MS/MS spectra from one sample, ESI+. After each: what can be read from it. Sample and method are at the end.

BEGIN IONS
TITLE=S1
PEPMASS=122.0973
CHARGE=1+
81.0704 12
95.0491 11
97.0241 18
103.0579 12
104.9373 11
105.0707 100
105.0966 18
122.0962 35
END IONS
Composition C8H12N+; not identified further. (p = 1.00). It comes off at 0.9 min.
Peaks: m/z 81.0704 C6H9+ (C2H3N lost) | m/z 105.0707 C8H9+ (NH3 lost) | m/z 122.0962 C8H12N+ precursor

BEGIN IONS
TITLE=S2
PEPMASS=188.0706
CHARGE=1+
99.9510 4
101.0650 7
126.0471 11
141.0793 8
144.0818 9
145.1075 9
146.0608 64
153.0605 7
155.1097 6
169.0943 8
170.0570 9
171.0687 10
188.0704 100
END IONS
Composition C11H10NO2+; not identified further. (p = 0.99). It comes off at 1.1 min.
Peaks: m/z 144.0818 C10H10N+ (CO2 lost) | m/z 146.0608 C9H8NO+ (C2H2O lost) | m/z 188.0704 C11H10NO2+ precursor

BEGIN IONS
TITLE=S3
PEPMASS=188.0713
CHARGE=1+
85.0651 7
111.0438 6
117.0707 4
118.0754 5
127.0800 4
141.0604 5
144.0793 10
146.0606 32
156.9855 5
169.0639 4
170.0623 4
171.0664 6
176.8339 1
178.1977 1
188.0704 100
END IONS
Composition C11H10NO2+; not identified further. (p = 0.95). It comes off at 1.1 min.
Peaks: m/z 111.0438 C6H7O2+ (C5H3N lost) | m/z 117.0707 C9H9+ (C2HNO2 lost) | m/z 144.0793 C10H10N+ (CO2 lost) | m/z 146.0606 C9H8NO+ (C2H2O lost) | m/z 188.0704 C11H10NO2+ precursor

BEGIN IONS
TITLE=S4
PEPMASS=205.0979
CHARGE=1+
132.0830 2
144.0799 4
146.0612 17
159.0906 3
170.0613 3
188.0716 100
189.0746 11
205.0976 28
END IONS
Putatively Tryptophan (C11H12N2O2, [M+H]+): NC(Cc1c[nH]c2ccccc12)C(=O)O Ambiguous: O=C(O)CNCc1c[nH]c2ccccc12 fits too. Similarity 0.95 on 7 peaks. It comes off at 1.2 min.
Peaks: m/z 144.0799 C10H10N+ (CH3NO2 lost) | m/z 146.0612 C9H8NO+ (C2H5NO lost) | m/z 159.0906 C10H11N2+ (CH2O2 lost) | m/z 170.0613 C11H8NO+ (H2O + NH3 lost) | m/z 188.0716 C11H10NO2+ (NH3 lost) | m/z 205.0976 C11H13N2O2+ precursor

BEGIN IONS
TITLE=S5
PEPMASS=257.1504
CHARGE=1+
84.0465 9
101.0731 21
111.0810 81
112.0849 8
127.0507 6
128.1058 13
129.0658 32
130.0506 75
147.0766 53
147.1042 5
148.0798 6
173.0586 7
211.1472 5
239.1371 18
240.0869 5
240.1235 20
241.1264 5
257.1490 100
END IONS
Composition C12H21N2O4+; not identified further. Class: Carboxylic acids and derivatives. (p = 0.97). It comes off at 1.9 min.
Chance of each structure for C12H20N2O4 [M+H]+: N(2)-[(2E)-3-methylhex-2-enoyl]-glutamine, CCCC(C)=CC(=O)NC(CCC(N)=O)C(=O)O, p=30% | 5-amino-2-(hept-2-enoylamino)-5-oxopentanoic acid, CCCCC=CC(=O)NC(CCC(N)=O)C(=O)O (in silico), p=5% | something else, p=65%
Peaks: m/z 111.0810 C7H11O+ | m/z 127.0507 C5H7N2O2+ | m/z 128.1058 C7H14NO+ | m/z 129.0658 C5H9N2O2+ | m/z 130.0506 C5H8NO3+ | m/z 147.0766 C5H11N2O3+ | m/z 239.1371 C12H19N2O3+ (H2O lost) | m/z 240.1235 C12H18NO4+ (NH3 lost) | m/z 257.1490 C12H21N2O4+ precursor

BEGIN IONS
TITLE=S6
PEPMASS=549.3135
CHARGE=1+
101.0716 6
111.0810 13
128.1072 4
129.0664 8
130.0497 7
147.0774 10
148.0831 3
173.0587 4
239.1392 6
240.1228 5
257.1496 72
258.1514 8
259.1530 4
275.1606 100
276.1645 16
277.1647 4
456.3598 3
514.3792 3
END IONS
Composition C24H45N4O10+; not identified further. (p = 0.96). It comes off at 1.9 min.
Peaks: m/z 101.0716 C4H9N2O+ | m/z 111.0810 C7H11O+ | m/z 129.0664 C5H9N2O2+ | m/z 130.0497 C5H8NO3+ | m/z 147.0774 C5H11N2O3+ | m/z 239.1392 C12H19N2O3+ | m/z 240.1228 C12H18NO4+ | m/z 257.1496 C12H21N2O4+ | m/z 275.1606 C12H23N2O5+

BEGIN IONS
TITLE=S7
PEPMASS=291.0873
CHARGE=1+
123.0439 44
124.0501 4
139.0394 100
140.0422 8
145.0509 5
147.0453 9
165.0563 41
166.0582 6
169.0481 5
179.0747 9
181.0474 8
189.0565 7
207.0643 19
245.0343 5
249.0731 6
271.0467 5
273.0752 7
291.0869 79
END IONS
[M+H]+ of C15H14O6. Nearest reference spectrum epicatechin, Oc1cc(O)c2c(c1)OC(c1ccc(O)c(O)c1)C(O)C2; the fit is partial, so an isomer is as likely. Ambiguous: 3`,4,4`,5,7-Pentahydroxyflavan (Oc1cc(O)c2c(c1)OC(c1ccc(O)c(O)c1)CC2O) fits too. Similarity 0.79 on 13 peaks. It comes off at 2.0 min.
Peaks: m/z 123.0439 C7H7O2+ | m/z 139.0394 C7H7O3+ | m/z 147.0453 C9H7O2+ | m/z 165.0563 C9H9O3+ | m/z 169.0481 C8H9O4+ | m/z 189.0565 C11H9O3+ | m/z 207.0643 C11H11O4+ (C4H4O2 lost) | m/z 249.0731 C13H13O5+ (C2H2O lost) | m/z 273.0752 C15H13O5+ (H2O lost) | m/z 291.0869 C15H15O6+ precursor

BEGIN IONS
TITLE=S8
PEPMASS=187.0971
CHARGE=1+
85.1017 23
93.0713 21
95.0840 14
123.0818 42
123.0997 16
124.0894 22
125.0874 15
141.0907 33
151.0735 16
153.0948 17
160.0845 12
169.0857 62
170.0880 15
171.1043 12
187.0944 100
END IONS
Ion formula probably C9H15O4+. (p = 0.88). It comes off at 2.4 min.
Peaks: m/z 85.1017 C6H13+ | m/z 93.0713 C7H9+ (C2H6O4 lost) | m/z 95.0840 C7H11+ (C2H4O4 lost) | m/z 123.0818 C8H11O+ (CH2O2 + H2O lost) | m/z 141.0907 C8H13O2+ (CH2O2 lost) | m/z 151.0735 C9H11O2+ (2 H2O lost) | m/z 169.0857 C9H13O3+ (H2O lost) | m/z 187.0944 C9H15O4+ precursor

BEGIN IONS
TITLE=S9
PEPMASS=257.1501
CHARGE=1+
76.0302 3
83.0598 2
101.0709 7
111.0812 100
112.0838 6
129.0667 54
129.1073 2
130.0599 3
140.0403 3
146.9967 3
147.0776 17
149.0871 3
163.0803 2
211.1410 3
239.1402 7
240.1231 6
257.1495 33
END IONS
Composition C12H21N2O4+; not identified further. Class: Carboxylic acids and derivatives. (p = 1.00). It comes off at 2.8 min.
Peaks: m/z 101.0709 C4H9N2O+ | m/z 111.0812 C7H11O+ | m/z 129.0667 C5H9N2O2+ | m/z 147.0776 C5H11N2O3+ | m/z 239.1402 C12H19N2O3+ (H2O lost) | m/z 240.1231 C12H18NO4+ (NH3 lost) | m/z 257.1495 C12H21N2O4+ precursor

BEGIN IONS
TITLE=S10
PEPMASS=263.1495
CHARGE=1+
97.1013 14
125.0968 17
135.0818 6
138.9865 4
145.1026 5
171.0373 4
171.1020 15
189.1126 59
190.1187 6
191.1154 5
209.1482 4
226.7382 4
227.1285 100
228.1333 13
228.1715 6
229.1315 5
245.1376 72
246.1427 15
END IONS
C12H23O6+; most likely C12H22O6 as [M+H]+. No structure assigned. Class: Hydroxy acids and derivatives. (p = 0.96). It comes off at 3.0 min.
Peaks: m/z 97.1013 C7H13+ | m/z 125.0968 C8H13O+ | m/z 135.0818 C9H11O+ | m/z 145.1026 C11H13+ | m/z 171.1020 C9H15O3+ (C3H8O3 lost) | m/z 189.1126 C9H17O4+ (C3H6O2 lost) | m/z 227.1285 C12H19O4+ (2 H2O lost) | m/z 245.1376 C12H21O5+ (H2O lost)

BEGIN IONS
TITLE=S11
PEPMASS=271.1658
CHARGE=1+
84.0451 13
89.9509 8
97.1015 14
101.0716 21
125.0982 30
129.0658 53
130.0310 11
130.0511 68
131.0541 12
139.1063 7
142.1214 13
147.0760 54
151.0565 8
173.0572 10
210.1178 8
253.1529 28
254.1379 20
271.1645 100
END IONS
Composition C13H23N2O4+; not identified further. Class: Carboxylic acids and derivatives. (p = 0.98). It comes off at 3.1 min.
Peaks: m/z 84.0451 C4H6NO+ | m/z 97.1015 C7H13+ | m/z 101.0716 C4H9N2O+ | m/z 129.0658 C5H9N2O2+ | m/z 130.0511 C5H8NO3+ | m/z 142.1214 C8H16NO+ | m/z 147.0760 C5H11N2O3+ | m/z 173.0572 C6H9N2O4+ (C7H14 lost) | m/z 253.1529 C13H21N2O3+ (H2O lost) | m/z 254.1379 C13H20NO4+ (NH3 lost) | m/z 271.1645 C13H23N2O4+ precursor

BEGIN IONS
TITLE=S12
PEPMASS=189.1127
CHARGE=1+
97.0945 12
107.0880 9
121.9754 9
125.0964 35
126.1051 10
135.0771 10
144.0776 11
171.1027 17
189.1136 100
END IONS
C9H17O4+; most likely C9H16O4 as [M+H]+. No structure assigned. (p = 0.96). It comes off at 3.1 min.
Chance of each structure for C9H16O4 [M+H]+: Azelaic acid, O=C(O)CCCCCCCC(=O)O, p=13% | something else, p=87%
Peaks: m/z 125.0964 C8H13O+ (CH2O2 + H2O lost) | m/z 171.1027 C9H15O3+ (H2O lost) | m/z 189.1136 C9H17O4+ precursor

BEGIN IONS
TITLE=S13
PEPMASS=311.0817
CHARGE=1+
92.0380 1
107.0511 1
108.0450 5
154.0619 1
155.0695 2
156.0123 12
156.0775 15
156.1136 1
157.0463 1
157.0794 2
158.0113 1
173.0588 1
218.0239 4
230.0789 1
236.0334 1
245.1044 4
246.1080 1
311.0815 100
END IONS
C12H14N4O4S, [M+H]+: Sulfadimethoxine or an isomer (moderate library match). c1(OC)nc(NS(=O)(=O)c2ccc(N)cc2)cc(OC)n1 The isomer Sulfadoxine (COc1ncnc(NS(=O)(=O)c2ccc(N)cc2)c1OC) fits about as well. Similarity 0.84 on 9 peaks. It comes off at 3.4 min.
Peaks: m/z 108.0450 C6H6NO+ | m/z 154.0619 C6H8N3O2+ | m/z 155.0695 C8H11O3+ | m/z 156.0123 C6H6NO2S+ | m/z 156.0775 C6H10N3O2+ | m/z 218.0239 C6H8N3O4S+ (C6H7N lost) | m/z 245.1044 C12H13N4O2+ (H2O2S lost) | m/z 311.0815 C12H15N4O4S+ precursor

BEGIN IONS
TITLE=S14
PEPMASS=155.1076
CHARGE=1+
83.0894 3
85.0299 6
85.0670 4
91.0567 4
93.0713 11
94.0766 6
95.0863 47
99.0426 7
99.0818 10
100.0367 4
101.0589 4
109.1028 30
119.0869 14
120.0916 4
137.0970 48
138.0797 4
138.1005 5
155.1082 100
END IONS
Composition C9H15O2+; not identified further. (p = 1.00). It comes off at 3.6 min.
Peaks: m/z 85.0299 C4H5O2+ (C5H10 lost) | m/z 93.0713 C7H9+ (C2H6O2 lost) | m/z 95.0863 C7H11+ (C2H4O2 lost) | m/z 99.0426 C5H7O2+ (C4H8 lost) | m/z 99.0818 C6H11O+ (C3H4O lost) | m/z 101.0589 C5H9O2+ (C4H6 lost) | m/z 109.1028 C8H13+ (CH2O2 lost) | m/z 119.0869 C9H11+ (2 H2O lost) | m/z 137.0970 C9H13O+ (H2O lost) | m/z 155.1082 C9H15O2+ precursor

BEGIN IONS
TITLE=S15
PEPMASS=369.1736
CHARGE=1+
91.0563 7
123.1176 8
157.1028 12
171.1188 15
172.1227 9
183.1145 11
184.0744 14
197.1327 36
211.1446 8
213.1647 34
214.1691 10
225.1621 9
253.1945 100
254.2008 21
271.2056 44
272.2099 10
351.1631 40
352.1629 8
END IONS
Formula C19H28O5S, ion [M+H]+. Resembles dehydroepiandrosterone sulfate (CC12CCC3C(CC=C4CC(OS(=O)(=O)O)CCC43C)C1CCC2=O) but not peak for peak; possibly an isomer. It comes off at 3.9 min.
Peaks: m/z 197.1327 C15H17+ | m/z 213.1647 C16H21+ | m/z 225.1621 C17H21+ | m/z 271.2056 C19H27O+ (H2O4S lost) | m/z 351.1631 C19H27O4S+ (H2O lost)

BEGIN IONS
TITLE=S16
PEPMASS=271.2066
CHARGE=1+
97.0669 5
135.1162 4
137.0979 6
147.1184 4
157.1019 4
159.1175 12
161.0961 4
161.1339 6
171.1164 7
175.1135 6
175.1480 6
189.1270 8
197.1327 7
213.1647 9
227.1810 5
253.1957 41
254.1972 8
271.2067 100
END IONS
Composition C19H27O+; not identified further. Class: Steroids and steroid derivatives. (p = 0.91). It comes off at 4.0 min.
Peaks: m/z 135.1162 C10H15+ | m/z 137.0979 C9H13O+ | m/z 147.1184 C11H15+ | m/z 157.1019 C12H13+ | m/z 159.1175 C12H15+ | m/z 161.0961 C11H13O+ | m/z 161.1339 C12H17+ | m/z 171.1164 C13H15+ | m/z 175.1135 C12H15O+ (C7H12 lost) | m/z 175.1480 C13H19+ (C6H8O lost) | m/z 189.1270 C13H17O+ (C6H10 lost) | m/z 197.1327 C15H17+ (C4H10O lost) | m/z 213.1647 C16H21+ (C3H6O lost) | m/z 227.1810 C17H23+ (C2H4O lost) | m/z 253.1957 C19H25+ (H2O lost) | m/z 271.2067 C19H27O+ precursor

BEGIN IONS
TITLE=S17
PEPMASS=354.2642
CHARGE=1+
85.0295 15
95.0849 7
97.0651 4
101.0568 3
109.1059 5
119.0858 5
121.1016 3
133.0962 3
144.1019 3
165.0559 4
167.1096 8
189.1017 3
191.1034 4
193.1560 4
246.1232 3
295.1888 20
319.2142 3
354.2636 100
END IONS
Lipid: CAR 13:2 (C20H35NO4, [M+H]+). Double-bond position and branching are not determined. It comes off at 4.7 min.
Peaks: m/z 85.0295 C4H5O2+ | m/z 95.0849 C7H11+ | m/z 97.0651 C6H9O+ | m/z 119.0858 C9H11+ | m/z 121.1016 C9H13+ | m/z 144.1019 C7H14NO2+ | m/z 165.0559 C9H9O3+ | m/z 295.1888 C17H27O4+ (C3H9N lost) | m/z 354.2636 C20H36NO4+ precursor

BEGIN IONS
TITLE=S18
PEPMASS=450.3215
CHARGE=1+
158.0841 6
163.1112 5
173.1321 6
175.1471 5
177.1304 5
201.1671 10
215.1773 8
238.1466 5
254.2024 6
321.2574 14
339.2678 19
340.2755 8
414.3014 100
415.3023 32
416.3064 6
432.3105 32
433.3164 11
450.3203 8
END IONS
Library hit: Glycoursodeoxycholic acid; C26H43NO5; [M+H]+; CC(CCC(=O)NCC(=O)O)C1CCC2C3C(O)CC4CC(O)CCC4(C)C3CCC12C. Belongs to Lipids and lipid-like molecules / Steroids and steroid derivatives. It comes off at 4.7 min.
Peaks: m/z 163.1112 C11H15O+ | m/z 173.1321 C13H17+ | m/z 175.1471 C13H19+ | m/z 215.1773 C16H23+ | m/z 238.1466 C13H20NO3+ | m/z 321.2574 C24H33+ | m/z 339.2678 C24H35O+ | m/z 414.3014 C26H40NO3+ (2 H2O lost) | m/z 432.3105 C26H42NO4+ (H2O lost) | m/z 450.3203 C26H44NO5+ precursor

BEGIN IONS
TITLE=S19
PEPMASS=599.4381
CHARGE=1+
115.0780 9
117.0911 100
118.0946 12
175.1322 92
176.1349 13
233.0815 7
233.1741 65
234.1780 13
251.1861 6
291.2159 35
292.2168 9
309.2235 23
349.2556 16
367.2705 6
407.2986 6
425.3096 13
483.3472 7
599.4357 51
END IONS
PPG (10), CC(O)COC(C)COC(C)COC(C)COC(C)COC(C)COC(C)COC(C)COC(C)COC(C)CO or a close isomer (C30H62O11, [M+H]+). Class: Organooxygen compounds. (p = 0.93). It comes off at 5.0 min.
Chance of each structure for C30H62O11 [M+H]+: PPG (10), CC(O)COC(C)COC(C)COC(C)COC(C)COC(C)COC(C)COC(C)COC(C)COC(C)CO, p=42% | CC(O)COC(C)COC(C)COC(C)COC(C)COCC(C)OCC(C)OCC(C)OCC(C)OCC(C)O, p=13% | something else, p=45%
Peaks: m/z 117.0911 C6H13O2+ | m/z 175.1322 C9H19O3+ | m/z 233.0815 C13H13O4+ | m/z 233.1741 C12H25O4+ | m/z 251.1861 C12H27O5+ | m/z 291.2159 C15H31O5+ | m/z 309.2235 C22H29O+ | m/z 349.2556 C18H37O6+ | m/z 367.2705 C18H39O7+ | m/z 407.2986 C21H43O7+ | m/z 425.3096 C21H45O8+ | m/z 483.3472 C24H51O9+ | m/z 599.4357 C30H63O11+ precursor

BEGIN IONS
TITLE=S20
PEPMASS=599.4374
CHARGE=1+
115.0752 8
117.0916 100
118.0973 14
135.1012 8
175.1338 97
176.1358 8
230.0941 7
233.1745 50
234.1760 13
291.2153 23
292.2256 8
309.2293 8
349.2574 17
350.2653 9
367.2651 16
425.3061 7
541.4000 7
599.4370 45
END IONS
PPG (10), CC(O)COC(C)COC(C)COC(C)COC(C)COC(C)COC(C)COC(C)COC(C)COC(C)CO or a close isomer (C30H62O11, [M+H]+). Class: Organooxygen compounds. (p = 0.92). It comes off at 5.0 min.
Chance of each structure for C30H62O11 [M+H]+: PPG (10), CC(O)COC(C)COC(C)COC(C)COC(C)COC(C)COC(C)COC(C)COC(C)COC(C)CO, p=42% | CC(O)COC(C)COC(C)COC(C)COC(C)COCC(C)OCC(C)OCC(C)OCC(C)OCC(C)O, p=13% | something else, p=45%
Peaks: m/z 115.0752 C6H11O2+ | m/z 117.0916 C6H13O2+ | m/z 135.1012 C6H15O3+ | m/z 175.1338 C9H19O3+ | m/z 233.1745 C12H25O4+ | m/z 291.2153 C15H31O5+ | m/z 309.2293 C15H33O6+ | m/z 349.2574 C18H37O6+ | m/z 367.2651 C18H39O7+ | m/z 425.3061 C21H45O8+ | m/z 541.4000 C27H57O10+ (C3H6O lost) | m/z 599.4370 C30H63O11+ precursor

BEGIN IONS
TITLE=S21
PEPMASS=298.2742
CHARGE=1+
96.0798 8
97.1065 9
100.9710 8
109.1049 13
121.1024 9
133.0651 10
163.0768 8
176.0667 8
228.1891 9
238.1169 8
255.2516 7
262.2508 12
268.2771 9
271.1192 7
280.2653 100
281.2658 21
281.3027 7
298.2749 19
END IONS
Composition C18H36NO2+; not identified further. (p = 0.97). It comes off at 5.1 min.
Peaks: m/z 96.0798 C6H10N+ | m/z 121.1024 C9H13+ | m/z 262.2508 C18H32N+ (2 H2O lost) | m/z 280.2653 C18H34NO+ (H2O lost) | m/z 298.2749 C18H36NO2+ precursor

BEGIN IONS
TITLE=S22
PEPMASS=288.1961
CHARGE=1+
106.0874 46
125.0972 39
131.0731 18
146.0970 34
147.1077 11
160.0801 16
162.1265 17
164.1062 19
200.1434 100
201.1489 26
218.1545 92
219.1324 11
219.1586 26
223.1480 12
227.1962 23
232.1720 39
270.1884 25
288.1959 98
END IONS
Ion formula probably C18H26NO2+. (p = 0.71). It comes off at 5.2 min.
Peaks: m/z 106.0874 C4H12NO2+ | m/z 125.0972 C8H13O+ | m/z 146.0970 C10H12N+ | m/z 162.1265 C11H16N+ | m/z 164.1062 C10H14NO+ | m/z 200.1434 C14H18N+ (C4H8O2 lost) | m/z 218.1545 C14H20NO+ (C4H6O lost) | m/z 223.1480 C17H19+ (CH7NO2 lost) | m/z 232.1720 C15H22NO+ (C3H4O lost) | m/z 270.1884 C18H24NO+ (H2O lost) | m/z 288.1959 C18H26NO2+ precursor

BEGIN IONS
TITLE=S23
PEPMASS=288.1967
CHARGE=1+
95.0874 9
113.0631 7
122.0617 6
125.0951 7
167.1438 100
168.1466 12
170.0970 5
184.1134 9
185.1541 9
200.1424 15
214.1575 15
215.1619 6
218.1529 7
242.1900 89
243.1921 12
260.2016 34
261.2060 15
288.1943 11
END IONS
Composition C18H26NO2+; not identified further. (p = 0.99). It comes off at 5.4 min.
Peaks: m/z 95.0874 C7H11+ | m/z 122.0617 C7H8NO+ | m/z 125.0951 C8H13O+ | m/z 167.1438 C11H19O+ | m/z 170.0970 C12H12N+ | m/z 184.1134 C13H14N+ | m/z 185.1541 C11H21O2+ | m/z 200.1424 C14H18N+ (C4H8O2 lost) | m/z 214.1575 C15H20N+ (C3H6O2 lost) | m/z 218.1529 C14H20NO+ (C4H6O lost) | m/z 242.1900 C17H24N+ (CH2O2 lost) | m/z 260.2016 C17H26NO+ (CO lost) | m/z 288.1943 C18H26NO2+ precursor

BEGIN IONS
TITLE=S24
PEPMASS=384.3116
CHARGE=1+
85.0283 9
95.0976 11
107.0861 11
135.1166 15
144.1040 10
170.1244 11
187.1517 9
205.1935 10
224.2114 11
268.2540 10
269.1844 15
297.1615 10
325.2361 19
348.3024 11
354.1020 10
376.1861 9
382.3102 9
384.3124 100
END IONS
CAR 15:1, C22H41NO4, [M+H]+; acylcarnitine by its class-specific fragments. It comes off at 5.5 min.
Peaks: m/z 85.0283 C4H5O2+ | m/z 107.0861 C8H11+ | m/z 135.1166 C10H15+ | m/z 205.1935 C15H25+ | m/z 325.2361 C19H33O4+ (C3H9N lost)

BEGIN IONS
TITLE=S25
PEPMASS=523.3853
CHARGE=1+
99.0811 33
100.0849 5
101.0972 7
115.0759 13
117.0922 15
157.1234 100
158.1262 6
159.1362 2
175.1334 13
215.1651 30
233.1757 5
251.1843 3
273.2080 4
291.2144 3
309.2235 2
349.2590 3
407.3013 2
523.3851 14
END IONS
C27H55O9+; most likely C27H54O9 as [M+H]+. No structure assigned. Class: Organooxygen compounds. (p = 0.96). It comes off at 5.6 min.
Chance of each structure for C27H54O9 [M+H]+: C=CCOCC(C)OCC(C)OCC(C)OCC(C)OCC(C)OCC(C)OCC(C)OCC(C)O (in silico), p=14% | C=CCOC(C)COC(C)COC(C)COC(C)COC(C)COC(C)COC(C)COC(C)CO (in silico), p=4% | something else, p=82%
Peaks: m/z 99.0811 C6H11O+ | m/z 101.0972 C6H13O+ | m/z 115.0759 C6H11O2+ | m/z 117.0922 C6H13O2+ | m/z 157.1234 C9H17O2+ | m/z 175.1334 C9H19O3+ | m/z 215.1651 C12H23O3+ | m/z 233.1757 C12H25O4+ | m/z 273.2080 C15H29O4+ | m/z 523.3851 C27H55O9+ precursor

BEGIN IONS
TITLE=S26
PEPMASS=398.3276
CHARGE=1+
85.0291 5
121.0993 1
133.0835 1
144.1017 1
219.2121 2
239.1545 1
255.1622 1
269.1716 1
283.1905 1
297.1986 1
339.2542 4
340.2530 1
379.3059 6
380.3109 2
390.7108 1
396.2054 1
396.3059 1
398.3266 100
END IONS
CAR 16:1, C23H43NO4, [M+H]+; acylcarnitine by its class-specific fragments. It comes off at 5.7 min.
Peaks: m/z 85.0291 C4H5O2+ | m/z 144.1017 C7H14NO2+ | m/z 219.2121 C16H27+ | m/z 255.1622 C14H23O4+ | m/z 283.1905 C16H27O4+ | m/z 339.2542 C20H35O4+ (C3H9N lost) | m/z 398.3266 C23H44NO4+ precursor

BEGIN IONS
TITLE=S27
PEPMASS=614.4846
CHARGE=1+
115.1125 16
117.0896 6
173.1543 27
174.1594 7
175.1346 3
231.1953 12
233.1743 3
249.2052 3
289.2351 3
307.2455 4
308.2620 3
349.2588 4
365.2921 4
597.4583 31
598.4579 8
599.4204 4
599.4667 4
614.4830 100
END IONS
Composition C31H68NO10+; not identified further. Class: Organooxygen compounds. (p = 0.98). It comes off at 6.5 min.
Peaks: m/z 115.1125 C7H15O+ | m/z 117.0896 C6H13O2+ | m/z 173.1543 C10H21O2+ | m/z 175.1346 C9H19O3+ | m/z 231.1953 C13H27O3+ | m/z 233.1743 C12H25O4+ | m/z 249.2052 C13H29O4+ | m/z 289.2351 C16H33O4+ | m/z 308.2620 C19H34NO2+ | m/z 365.2921 C19H41O6+ | m/z 597.4583 C31H65O10+ (NH3 lost) | m/z 598.4579 C30H64NO10+ (CH4 lost) | m/z 614.4830 C31H68NO10+ precursor

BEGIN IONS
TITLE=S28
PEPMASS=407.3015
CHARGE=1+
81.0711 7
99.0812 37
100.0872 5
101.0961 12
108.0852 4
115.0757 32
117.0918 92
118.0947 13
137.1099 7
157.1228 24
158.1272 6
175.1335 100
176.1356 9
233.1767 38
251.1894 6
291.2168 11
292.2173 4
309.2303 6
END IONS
Composition C21H43O7+; not identified further. Class: Organooxygen compounds. (p = 0.99). It comes off at 7.0 min.
Chance of each structure: PPG (7), CC(O)COC(C)COC(C)COC(C)COC(C)COC(C)COC(C)CO as [M+H-H2O]+, p=7% | C=CCOCC(C)OCC(C)OCC(C)OCC(C)OCC(C)OCC(C)O as [M+H]+, p=3% | something else, p=90%
Peaks: m/z 81.0711 C6H9+ | m/z 99.0812 C6H11O+ | m/z 101.0961 C6H13O+ | m/z 115.0757 C6H11O2+ | m/z 117.0918 C6H13O2+ | m/z 157.1228 C9H17O2+ | m/z 175.1335 C9H19O3+ | m/z 233.1767 C12H25O4+ | m/z 291.2168 C15H31O5+ | m/z 309.2303 C15H33O6+ (C6H10O lost)

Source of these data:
Species: Homo sapiens
Mass spectrometer: maXis
Preparation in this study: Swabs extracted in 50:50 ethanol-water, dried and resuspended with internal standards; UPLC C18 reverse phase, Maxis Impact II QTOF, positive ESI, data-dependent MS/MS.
This injection: material: skin swab, armpit; method: reverse phase C18, positive ESI, Maxis Impact II; clinical group: healthy; time: Week 10
Project: Lululemon clothes study
